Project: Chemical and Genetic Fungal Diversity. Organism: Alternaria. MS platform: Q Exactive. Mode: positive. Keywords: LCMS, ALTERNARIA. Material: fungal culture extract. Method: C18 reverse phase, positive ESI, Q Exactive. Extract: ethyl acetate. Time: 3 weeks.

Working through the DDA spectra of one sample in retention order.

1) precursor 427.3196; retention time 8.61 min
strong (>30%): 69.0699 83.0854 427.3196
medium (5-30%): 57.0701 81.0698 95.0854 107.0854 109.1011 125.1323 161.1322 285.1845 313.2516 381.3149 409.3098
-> Ion formula C28H43O3+; adduct and structure open. Likely class: Steroids and steroid derivatives.
Assigned peaks: 57.0701 C4H9+; 69.0699 C5H9+; 81.0698 C6H9+; 83.0854 C6H11+; 95.0854 C7H11+; 107.0854 C8H11+; 109.1011 C8H13+; 125.1323 C9H17+; 161.1322 C12H17+; 285.1845 C19H25O2+; 313.2516 C22H33O+; 381.3149 C27H41O+ (CH2O2 lost); 409.3098 C28H41O2+ (H2O lost); 427.3196 precursor

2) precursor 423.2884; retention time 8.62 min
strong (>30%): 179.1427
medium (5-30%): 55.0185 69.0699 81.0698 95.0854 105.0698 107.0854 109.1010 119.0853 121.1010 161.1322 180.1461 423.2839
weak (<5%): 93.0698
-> Ion formula C28H39O3+; adduct and structure open.
Assigned peaks: 55.0185 C3H3O+; 69.0699 C5H9+; 81.0698 C6H9+; 93.0698 C7H9+; 95.0854 C7H11+; 105.0698 C8H9+; 107.0854 C8H11+; 109.1010 C8H13+; 119.0853 C9H11+; 121.1010 C9H13+; 161.1322 C12H17+; 179.1427 C12H19O+; 423.2839 precursor

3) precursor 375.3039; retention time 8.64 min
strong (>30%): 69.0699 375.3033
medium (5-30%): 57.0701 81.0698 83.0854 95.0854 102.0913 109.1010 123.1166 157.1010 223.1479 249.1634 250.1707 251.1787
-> Ion formula C28H39+; adduct and structure open.
Assigned peaks: 57.0701 C4H9+; 69.0699 C5H9+; 81.0698 C6H9+; 83.0854 C6H11+; 95.0854 C7H11+; 109.1010 C8H13+; 123.1166 C9H15+; 157.1010 C12H13+; 223.1479 C17H19+; 249.1634 C19H21+; 250.1707 C19H22+•; 251.1787 C19H23+; 375.3033 precursor

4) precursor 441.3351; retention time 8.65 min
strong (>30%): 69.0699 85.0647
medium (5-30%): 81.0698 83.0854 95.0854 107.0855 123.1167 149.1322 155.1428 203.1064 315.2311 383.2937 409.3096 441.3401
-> Ion formula C29H45O3+; adduct and structure open.
Assigned peaks: 69.0699 C5H9+; 81.0698 C6H9+; 83.0854 C6H11+; 85.0647 C5H9O+; 95.0854 C7H11+; 107.0855 C8H11+; 123.1167 C9H15+; 149.1322 C11H17+; 155.1428 C10H19O+; 203.1064 C13H15O2+; 315.2311 C21H31O2+; 383.2937 C26H39O2+ (C3H6O lost); 409.3096 C28H41O2+ (CH4O lost); 441.3401 precursor

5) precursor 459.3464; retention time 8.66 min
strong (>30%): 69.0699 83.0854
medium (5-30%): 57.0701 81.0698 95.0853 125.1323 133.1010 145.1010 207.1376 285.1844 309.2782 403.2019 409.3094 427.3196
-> Ion formula C29H47O4+; adduct and structure open.
Assigned peaks: 57.0701 C4H9+; 69.0699 C5H9+; 81.0698 C6H9+; 83.0854 C6H11+; 95.0853 C7H11+; 125.1323 C9H17+; 133.1010 C10H13+; 145.1010 C11H13+; 207.1376 C13H19O2+; 285.1844 C19H25O2+; 309.2782 C20H37O2+; 409.3094 C28H41O2+ (CH6O2 lost); 427.3196 C28H43O3+ (CH4O lost)

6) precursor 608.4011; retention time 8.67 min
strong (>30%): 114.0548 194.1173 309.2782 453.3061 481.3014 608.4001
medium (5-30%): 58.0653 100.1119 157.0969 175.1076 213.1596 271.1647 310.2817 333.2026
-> Ion C31H54N5O7+, likely [M+H]+ of C31H53N5O7; structure open. Likely class: Peptidomimetics.
Assigned peaks: 58.0653 C3H8N+; 100.1119 C6H14N+; 114.0548 C5H8NO2+; 157.0969 C7H13N2O2+; 175.1076 C7H15N2O3+; 194.1173 C11H16NO2+; 213.1596 C11H21N2O2+; 271.1647 C13H23N2O4+; 309.2782 C20H37O2+; 453.3061 C23H41N4O5+; 481.3014 C24H41N4O6+; 608.4001 precursor
Candidates for C31H53N5O7 [M+H]+, with the chance of each: CCC(C)C1NC(=O)C2CCCN2C(=O)C(C(C)CC)OC(=O)CCNC(=O)C(C)N(C)C(=O)C(C(C)CC)N(C)C1=O: 0.07; CCC(C)C1N=C(O)C2CCCN2C(=O)C(CC(C)C)OC(=O)CCN=C(O)C(C)N(C)C(=O)C(C(C)CC)N(C)C1=O: 0.06; none of these: 0.87

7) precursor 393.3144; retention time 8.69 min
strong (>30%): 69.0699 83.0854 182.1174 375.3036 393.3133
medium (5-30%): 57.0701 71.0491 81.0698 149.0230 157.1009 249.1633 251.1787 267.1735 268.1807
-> Ion formula C28H41O+; adduct and structure open. Likely class: Steroids and steroid derivatives.
Assigned peaks: 57.0701 C4H9+; 69.0699 C5H9+; 71.0491 C4H7O+; 81.0698 C6H9+; 83.0854 C6H11+; 157.1009 C12H13+; 249.1633 C19H21+; 251.1787 C19H23+; 267.1735 C19H23O+; 268.1807 C19H24O+•; 375.3036 C28H39+ (H2O lost); 393.3133 precursor

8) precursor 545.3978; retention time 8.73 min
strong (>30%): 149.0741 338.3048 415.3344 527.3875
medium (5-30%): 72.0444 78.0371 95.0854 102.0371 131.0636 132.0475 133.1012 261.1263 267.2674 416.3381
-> Ion C29H57N2O5S+, likely [M+H]+ of C29H56N2O5S; structure open.
Assigned peaks: 72.0444 C3H6NO+; 78.0371 C2H8NS+; 95.0854 C7H11+; 102.0371 C4H8NS+; 131.0636 C5H11N2S+; 132.0475 C5H10NOS+; 133.1012 C10H13+; 149.0741 C5H13N2OS+; 267.2674 C18H35O+; 338.3048 C21H40NO2+; 415.3344 C23H47N2O2S+; 527.3875 C29H55N2O4S+ (H2O lost)
Candidates for C29H56N2O5S [M+H]+, with the chance of each: CCCCCCCCCCCCCCCCCC(=O)SCCNC(=O)CCNC(=O)C(O)C(C)(C)CO (in silico): 0.21; none of these: 0.79

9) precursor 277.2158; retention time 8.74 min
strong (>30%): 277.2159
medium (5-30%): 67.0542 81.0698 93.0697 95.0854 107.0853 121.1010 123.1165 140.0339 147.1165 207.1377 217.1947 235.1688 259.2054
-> Ion formula C18H29O2+; adduct and structure open. Likely class: Fatty Acyls.
Assigned peaks: 67.0542 C5H7+; 81.0698 C6H9+; 93.0697 C7H9+; 95.0854 C7H11+; 107.0853 C8H11+; 121.1010 C9H13+; 123.1165 C9H15+; 147.1165 C11H15+; 207.1377 C13H19O2+ (C5H10 lost); 217.1947 C16H25+ (C2H4O2 lost); 235.1688 C15H23O2+ (C3H6 lost); 259.2054 C18H27O+ (H2O lost); 277.2159 precursor

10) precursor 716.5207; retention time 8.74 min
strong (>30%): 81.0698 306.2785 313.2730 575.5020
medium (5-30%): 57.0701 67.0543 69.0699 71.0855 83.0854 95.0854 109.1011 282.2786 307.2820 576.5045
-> Lipid: PE 34:2 (C39H74NO8P, [M+H]+).
Assigned peaks: 57.0701 C4H9+; 67.0543 C5H7+; 69.0699 C5H9+; 71.0855 C5H11+; 81.0698 C6H9+; 83.0854 C6H11+; 95.0854 C7H11+; 109.1011 C8H13+; 282.2786 C18H36NO+; 306.2785 C20H36NO+; 313.2730 C19H37O3+; 575.5020 C37H67O4+

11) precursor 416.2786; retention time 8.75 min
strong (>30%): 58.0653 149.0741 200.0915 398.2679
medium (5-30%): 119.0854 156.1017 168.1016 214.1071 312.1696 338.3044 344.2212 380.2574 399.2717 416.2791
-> Ion C25H38NO4+, likely [M+H]+ of C25H37NO4; structure open.
Assigned peaks: 58.0653 C3H8N+; 119.0854 C9H11+; 156.1017 C8H14NO2+; 168.1016 C9H14NO2+; 200.0915 C9H14NO4+; 214.1071 C10H16NO4+; 344.2212 C21H30NO3+ (C4H8O lost); 380.2574 C25H34NO2+ (2 H2O lost); 398.2679 C25H36NO3+ (H2O lost); 416.2791 precursor
Candidates for C25H37NO4 [M+H]+, with the chance of each: CC1CC(C)C2C(C=CC(C3(C)OC3C)C2C(=O)C2=C(O)C(C(C)C)N(C)C2=O)C1: 0.17; none of these: 0.83

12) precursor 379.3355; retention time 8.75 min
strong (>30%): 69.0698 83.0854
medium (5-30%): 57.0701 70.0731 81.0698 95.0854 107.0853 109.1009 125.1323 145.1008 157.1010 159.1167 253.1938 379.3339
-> Ion formula C28H43+; adduct and structure open. Likely class: Steroids and steroid derivatives.
Assigned peaks: 57.0701 C4H9+; 69.0698 C5H9+; 81.0698 C6H9+; 83.0854 C6H11+; 95.0854 C7H11+; 107.0853 C8H11+; 109.1009 C8H13+; 125.1323 C9H17+; 145.1008 C11H13+; 157.1010 C12H13+; 159.1167 C12H15+; 253.1938 C19H25+; 379.3339 precursor
Candidates, with the chance of each: Ergosterol, CC(C)C(C)C=CC(C)C1CCC2C3=CC=C4CC(O)CCC4(C)C3CCC21C as [M+H-H2O]+: 0.26; CC(C)C(C)C=CC(C)C1CCC2C3C(O)C=C4CC(O)CCC4(C)C3CCC12C as [M+H-2H2O]+: 0.08; CC1=C(C=CC2=CCCC3(C)C2CCC3C(C)C=CC(C)C(C)C)CC(O)CC1 as [M+H-H2O]+: 0.04; ergosta-7,22-diene-3beta,6beta-diol, CC(C)C(C)C=CC(C)C1CCC2C3=CC(O)C4CC(O)CCC4(C)C3CCC21C as [M+H-2H2O]+: 0.03; none of these: 0.59

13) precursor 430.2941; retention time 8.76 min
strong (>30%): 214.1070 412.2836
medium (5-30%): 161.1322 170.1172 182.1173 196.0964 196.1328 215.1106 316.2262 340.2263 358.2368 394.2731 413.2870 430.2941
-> C26H39NO4, [M+H]+, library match (level 2). SMILES CCC(C)c1c(O)c(C(=O)C2C3C(C)CC(C)CC3C=CC2C2(C)OC2C)c(O)n1C.
Assigned peaks: 161.1322 C12H17+; 170.1172 C9H16NO2+ from *c1c(O)c(C(C)CC)n(C)c1O; 182.1173 C10H16NO2+; 196.0964 C10H14NO3+ from *C(=O)c1c(O)c(C(C)CC)n(C)c1O; 196.1328 C11H18NO2+; 214.1070 C10H16NO4+; 316.2262 C20H30NO2+; 340.2263 C22H30NO2+ (C4H10O2 lost); 358.2368 C22H32NO3+ from *C1C=CC2CC(C)CC(C)C2C1C(=O)c1c(O)c(C(C)CC)n(C)c1O; 394.2731 C26H36NO2+ (2 H2O lost); 412.2836 C26H38NO3+ (H2O lost); 430.2941 precursor

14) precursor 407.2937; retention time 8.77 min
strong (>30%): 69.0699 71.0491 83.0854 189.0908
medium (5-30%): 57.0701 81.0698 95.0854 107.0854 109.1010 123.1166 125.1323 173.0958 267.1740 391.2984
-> Ion formula probably C28H39O2+.
Assigned peaks: 57.0701 C4H9+; 69.0699 C5H9+; 71.0491 C4H7O+; 81.0698 C6H9+; 83.0854 C6H11+; 95.0854 C7H11+; 107.0854 C8H11+; 109.1010 C8H13+; 123.1166 C9H15+; 125.1323 C9H17+; 173.0958 C12H13O+; 189.0908 C12H13O2+; 267.1740 C19H23O+

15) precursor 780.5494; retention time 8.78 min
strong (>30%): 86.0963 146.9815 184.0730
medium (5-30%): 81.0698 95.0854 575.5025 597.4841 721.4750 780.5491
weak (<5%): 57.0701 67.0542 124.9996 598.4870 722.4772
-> Ion formula C42H80NNaO8P+; adduct and structure open. Likely class: Glycerophospholipids.
Assigned peaks: 67.0542 C5H7+; 81.0698 C6H9+; 86.0963 C5H12N+; 95.0854 C7H11+; 146.9815 C2H5NaO4P+; 575.5025 C37H67O4+; 721.4750 C39H71NaO8P+ (C3H9N lost); 780.5491 precursor

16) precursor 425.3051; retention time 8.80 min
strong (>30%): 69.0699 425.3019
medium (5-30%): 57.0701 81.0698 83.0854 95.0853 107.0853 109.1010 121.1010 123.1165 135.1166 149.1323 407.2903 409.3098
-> Ion formula C28H41O3+; adduct and structure open.
Assigned peaks: 57.0701 C4H9+; 69.0699 C5H9+; 81.0698 C6H9+; 83.0854 C6H11+; 95.0853 C7H11+; 107.0853 C8H11+; 109.1010 C8H13+; 121.1010 C9H13+; 123.1165 C9H15+; 135.1166 C10H15+; 149.1323 C11H17+; 425.3019 precursor

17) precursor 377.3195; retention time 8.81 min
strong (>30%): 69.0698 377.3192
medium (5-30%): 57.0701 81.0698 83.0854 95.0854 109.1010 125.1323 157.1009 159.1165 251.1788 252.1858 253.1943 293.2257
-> Ion formula C28H41+; adduct and structure open.
Assigned peaks: 57.0701 C4H9+; 69.0698 C5H9+; 81.0698 C6H9+; 83.0854 C6H11+; 95.0854 C7H11+; 109.1010 C8H13+; 125.1323 C9H17+; 157.1009 C12H13+; 159.1165 C12H15+; 251.1788 C19H23+; 253.1943 C19H25+; 293.2257 C22H29+ (C6H12 lost); 377.3192 precursor

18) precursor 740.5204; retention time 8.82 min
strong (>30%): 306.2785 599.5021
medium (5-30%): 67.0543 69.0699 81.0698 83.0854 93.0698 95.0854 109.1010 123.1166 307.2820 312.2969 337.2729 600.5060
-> PE 36:4, C41H74NO8P, [M+H]+; phosphatidylethanolamine by its class-specific fragments.
Assigned peaks: 67.0543 C5H7+; 69.0699 C5H9+; 81.0698 C6H9+; 83.0854 C6H11+; 93.0698 C7H9+; 95.0854 C7H11+; 109.1010 C8H13+; 123.1166 C9H15+; 306.2785 C20H36NO+; 337.2729 C21H37O3+; 599.5021 C39H67O4+

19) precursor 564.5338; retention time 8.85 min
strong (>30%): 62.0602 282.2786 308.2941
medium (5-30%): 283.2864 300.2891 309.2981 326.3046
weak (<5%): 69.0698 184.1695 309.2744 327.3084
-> Ion C36H70NO3+, likely [M+H]+ of C36H69NO3; structure open. Likely class: Fatty Acyls.
Assigned peaks: 62.0602 C2H8NO+; 282.2786 C18H36NO+; 300.2891 C18H38NO2+; 308.2941 C20H38NO+; 326.3046 C20H40NO2+
Candidates for C36H69NO3 [M+H]+, with the chance of each: N-hexadecanoyl-N-(2-hydroxyethyl)octadec-9-enamide, CCCCCCCCC=CCCCCCCCC(=O)N(CCO)C(=O)CCCCCCCCCCCCCCC: 0.19; CCCCCCCCC=CCCCCCCCC(=O)NCCOC(=O)CCCCCCCCCCCCCCC (in silico): 0.10; CCCCCCCCC=CCCCCCCCC(=O)OCCNC(=O)CCCCCCCCCCCCCCC (in silico): 0.07; none of these: 0.64

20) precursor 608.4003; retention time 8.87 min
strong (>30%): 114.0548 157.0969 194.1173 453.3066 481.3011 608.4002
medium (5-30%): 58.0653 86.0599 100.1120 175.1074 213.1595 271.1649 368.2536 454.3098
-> Ion C31H54N5O7+, likely [M+H]+ of C31H53N5O7; structure open. Likely class: Peptidomimetics.
Assigned peaks: 58.0653 C3H8N+; 86.0599 C4H8NO+; 100.1120 C6H14N+; 114.0548 C5H8NO2+; 157.0969 C7H13N2O2+; 175.1074 C7H15N2O3+; 194.1173 C11H16NO2+; 213.1595 C11H21N2O2+; 271.1649 C13H23N2O4+; 368.2536 C19H34N3O4+; 453.3066 C23H41N4O5+; 481.3011 C24H41N4O6+; 608.4002 precursor
Candidates for C31H53N5O7 [M+H]+, with the chance of each: CCC(C)C1NC(=O)C2CCCN2C(=O)C(C(C)CC)OC(=O)CCNC(=O)C(C)N(C)C(=O)C(C(C)CC)N(C)C1=O: 0.07; CCC(C)C1N=C(O)C2CCCN2C(=O)C(CC(C)C)OC(=O)CCN=C(O)C(C)N(C)C(=O)C(C(C)CC)N(C)C1=O: 0.06; none of these: 0.87

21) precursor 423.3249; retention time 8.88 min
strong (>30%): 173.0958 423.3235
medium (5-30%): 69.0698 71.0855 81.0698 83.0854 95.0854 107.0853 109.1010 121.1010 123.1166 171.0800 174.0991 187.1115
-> Ion formula C29H43O2+; adduct and structure open.
Assigned peaks: 69.0698 C5H9+; 71.0855 C5H11+; 81.0698 C6H9+; 83.0854 C6H11+; 95.0854 C7H11+; 107.0853 C8H11+; 109.1010 C8H13+; 121.1010 C9H13+; 123.1166 C9H15+; 171.0800 C12H11O+; 173.0958 C12H13O+; 187.1115 C13H15O+; 423.3235 precursor

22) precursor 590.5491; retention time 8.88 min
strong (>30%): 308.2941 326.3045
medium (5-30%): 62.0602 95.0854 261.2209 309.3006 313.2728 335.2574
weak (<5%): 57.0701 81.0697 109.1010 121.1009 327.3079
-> Ion C38H72NO3+, likely [M+H]+ of C38H71NO3; structure open.
Assigned peaks: 62.0602 C2H8NO+; 81.0697 C6H9+; 95.0854 C7H11+; 261.2209 C18H29O+; 308.2941 C20H38NO+; 313.2728 C19H37O3+; 326.3045 C20H40NO2+; 335.2574 C21H35O3+
Candidates for C38H71NO3 [M+H]+, with the chance of each: 2-[(9Z)-octadecenoylamino]ethyl (9Z)-octadecenoate, CCCCCCCCC=CCCCCCCCC(=O)NCCOC(=O)CCCCCCCC=CCCCCCCCC: 0.48; N-(2-hydroxyethyl)-N-[(Z)-octadec-9-enoyl]octadec-9-enamide, CCCCCCCCC=CCCCCCCCC(=O)N(CCO)C(=O)CCCCCCCC=CCCCCCCCC: 0.17; none of these: 0.35

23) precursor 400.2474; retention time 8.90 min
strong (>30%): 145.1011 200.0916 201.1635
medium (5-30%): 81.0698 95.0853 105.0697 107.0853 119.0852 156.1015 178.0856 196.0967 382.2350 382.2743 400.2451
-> Ion C24H34NO4+, likely [M+H]+ of C24H33NO4; structure open.
Assigned peaks: 81.0698 C6H9+; 95.0853 C7H11+; 105.0697 C8H9+; 107.0853 C8H11+; 119.0852 C9H11+; 145.1011 C11H13+; 156.1015 C8H14NO2+; 178.0856 C10H12NO2+; 196.0967 C10H14NO3+; 200.0916 C9H14NO4+; 201.1635 C15H21+; 400.2451 precursor
Candidates for C24H33NO4 [M+H]+, with the chance of each: CC=CC=CC1C=CC2CC(C)CCC2C1(C)C(=O)C1C(=O)NC(C(C)O)C1=O: 0.17; CC=CC=CC1C=CC2CC(C)CCC2C1(C)C(=O)C1=C(O)C(CO)N(C)C1=O (in silico): 0.07; none of these: 0.76

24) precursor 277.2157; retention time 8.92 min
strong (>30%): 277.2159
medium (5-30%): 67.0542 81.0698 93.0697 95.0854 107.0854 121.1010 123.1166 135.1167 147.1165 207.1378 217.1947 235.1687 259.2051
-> Ion formula C18H29O2+; adduct and structure open. Likely class: Fatty Acyls.
Assigned peaks: 67.0542 C5H7+; 81.0698 C6H9+; 93.0697 C7H9+; 95.0854 C7H11+; 107.0854 C8H11+; 121.1010 C9H13+; 123.1166 C9H15+; 135.1167 C10H15+; 147.1165 C11H15+; 207.1378 C13H19O2+ (C5H10 lost); 217.1947 C16H25+ (C2H4O2 lost); 235.1687 C15H23O2+ (C3H6 lost); 259.2051 C18H27O+ (H2O lost); 277.2159 precursor

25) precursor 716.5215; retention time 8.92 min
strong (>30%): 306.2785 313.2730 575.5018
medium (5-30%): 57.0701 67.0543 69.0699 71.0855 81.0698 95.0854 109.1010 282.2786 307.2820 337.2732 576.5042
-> Level 3: PE 34:2 | C39H74NO8P | [M+H]+.
Assigned peaks: 57.0701 C4H9+; 67.0543 C5H7+; 69.0699 C5H9+; 71.0855 C5H11+; 81.0698 C6H9+; 95.0854 C7H11+; 109.1010 C8H13+; 282.2786 C18H36NO+; 306.2785 C20H36NO+; 313.2730 C19H37O3+; 337.2732 C21H37O3+; 575.5018 C37H67O4+

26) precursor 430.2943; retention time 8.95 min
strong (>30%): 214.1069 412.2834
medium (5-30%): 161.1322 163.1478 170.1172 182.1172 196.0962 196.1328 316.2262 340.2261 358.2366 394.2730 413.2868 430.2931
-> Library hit: CCC(C)c1c(O)c(C(=O)C2C3C(C)CC(C)CC3C=CC2C2(C)OC2C)c(O)n1C; C26H39NO4; [M+H]+.
Assigned peaks: 161.1322 C12H17+; 163.1478 C12H19+; 170.1172 C9H16NO2+ from *c1c(O)c(C(C)CC)n(C)c1O; 182.1172 C10H16NO2+; 196.0962 C10H14NO3+ from *C(=O)c1c(O)c(C(C)CC)n(C)c1O; 196.1328 C11H18NO2+; 214.1069 C10H16NO4+; 316.2262 C20H30NO2+; 340.2261 C22H30NO2+ (C4H10O2 lost); 358.2366 C22H32NO3+ from *C1C=CC2CC(C)CC(C)C2C1C(=O)c1c(O)c(C(C)CC)n(C)c1O; 394.2730 C26H36NO2+ (2 H2O lost); 412.2834 C26H38NO3+ (H2O lost); 430.2931 precursor

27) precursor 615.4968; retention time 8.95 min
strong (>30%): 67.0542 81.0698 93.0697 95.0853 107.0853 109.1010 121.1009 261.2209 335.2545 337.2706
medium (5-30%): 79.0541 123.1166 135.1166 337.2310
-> Ion formula C39H67O5+; adduct and structure open. Likely class: Glycerolipids.
Assigned peaks: 67.0542 C5H7+; 79.0541 C6H7+; 81.0698 C6H9+; 93.0697 C7H9+; 95.0853 C7H11+; 107.0853 C8H11+; 109.1010 C8H13+; 121.1009 C9H13+; 123.1166 C9H15+; 135.1166 C10H15+; 261.2209 C18H29O+

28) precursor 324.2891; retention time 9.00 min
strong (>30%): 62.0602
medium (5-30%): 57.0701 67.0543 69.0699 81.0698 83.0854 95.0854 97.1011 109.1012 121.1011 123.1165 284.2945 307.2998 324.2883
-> Level 3: NAE 18:2 | C20H37NO2 | [M+H]+.
Assigned peaks: 57.0701 C4H9+; 62.0602 C2H8NO+; 67.0543 C5H7+; 69.0699 C5H9+; 81.0698 C6H9+; 83.0854 C6H11+; 95.0854 C7H11+; 97.1011 C7H13+; 109.1012 C8H13+; 121.1011 C9H13+; 123.1165 C9H15+; 324.2883 precursor

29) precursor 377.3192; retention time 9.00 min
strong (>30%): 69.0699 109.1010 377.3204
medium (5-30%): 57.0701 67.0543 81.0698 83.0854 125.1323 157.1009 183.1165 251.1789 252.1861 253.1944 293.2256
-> Ion formula C28H41+; adduct and structure open. Likely class: Steroids and steroid derivatives.
Assigned peaks: 57.0701 C4H9+; 67.0543 C5H7+; 69.0699 C5H9+; 81.0698 C6H9+; 83.0854 C6H11+; 109.1010 C8H13+; 125.1323 C9H17+; 157.1009 C12H13+; 183.1165 C14H15+; 251.1789 C19H23+; 253.1944 C19H25+; 293.2256 C22H29+ (C6H12 lost); 377.3204 precursor

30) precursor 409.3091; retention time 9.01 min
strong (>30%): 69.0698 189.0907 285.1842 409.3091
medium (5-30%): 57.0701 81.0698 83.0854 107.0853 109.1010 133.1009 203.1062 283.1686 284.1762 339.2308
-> Ion formula C28H41O2+; adduct and structure open. Likely class: Steroids and steroid derivatives.
Assigned peaks: 57.0701 C4H9+; 69.0698 C5H9+; 81.0698 C6H9+; 83.0854 C6H11+; 107.0853 C8H11+; 109.1010 C8H13+; 133.1009 C10H13+; 189.0907 C12H13O2+; 203.1062 C13H15O2+; 283.1686 C19H23O2+; 284.1762 C19H24O2+•; 285.1842 C19H25O2+; 339.2308 C23H31O2+ (C5H10 lost); 409.3091 precursor

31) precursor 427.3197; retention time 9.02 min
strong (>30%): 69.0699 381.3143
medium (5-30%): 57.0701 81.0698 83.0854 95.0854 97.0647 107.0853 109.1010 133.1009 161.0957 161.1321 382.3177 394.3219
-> Ion C28H43O3+, likely [M+H]+ of C28H42O3; structure open. Likely class: Steroids and steroid derivatives.
Assigned peaks: 57.0701 C4H9+; 69.0699 C5H9+; 81.0698 C6H9+; 83.0854 C6H11+; 95.0854 C7H11+; 97.0647 C6H9O+; 107.0853 C8H11+; 109.1010 C8H13+; 133.1009 C10H13+; 161.0957 C11H13O+; 161.1321 C12H17+; 381.3143 C27H41O+ (CH2O2 lost)

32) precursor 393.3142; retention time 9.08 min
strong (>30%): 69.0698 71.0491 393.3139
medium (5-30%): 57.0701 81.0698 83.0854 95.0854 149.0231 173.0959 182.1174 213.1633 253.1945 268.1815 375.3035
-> Ion formula C28H41O+; adduct and structure open. Likely class: Steroids and steroid derivatives.
Assigned peaks: 57.0701 C4H9+; 69.0698 C5H9+; 71.0491 C4H7O+; 81.0698 C6H9+; 83.0854 C6H11+; 95.0854 C7H11+; 173.0959 C12H13O+; 213.1633 C16H21+; 253.1945 C19H25+; 268.1815 C19H24O+•; 375.3035 C28H39+ (H2O lost); 393.3139 precursor

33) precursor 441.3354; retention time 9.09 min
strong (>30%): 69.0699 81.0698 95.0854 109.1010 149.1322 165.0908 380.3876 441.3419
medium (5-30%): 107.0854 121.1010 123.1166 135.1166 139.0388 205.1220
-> Ion formula C29H45O3+; adduct and structure open. Likely class: Prenol lipids.
Assigned peaks: 69.0699 C5H9+; 81.0698 C6H9+; 95.0854 C7H11+; 107.0854 C8H11+; 109.1010 C8H13+; 121.1010 C9H13+; 123.1166 C9H15+; 135.1166 C10H15+; 139.0388 C7H7O3+; 149.1322 C11H17+; 165.0908 C10H13O2+; 205.1220 C13H17O2+
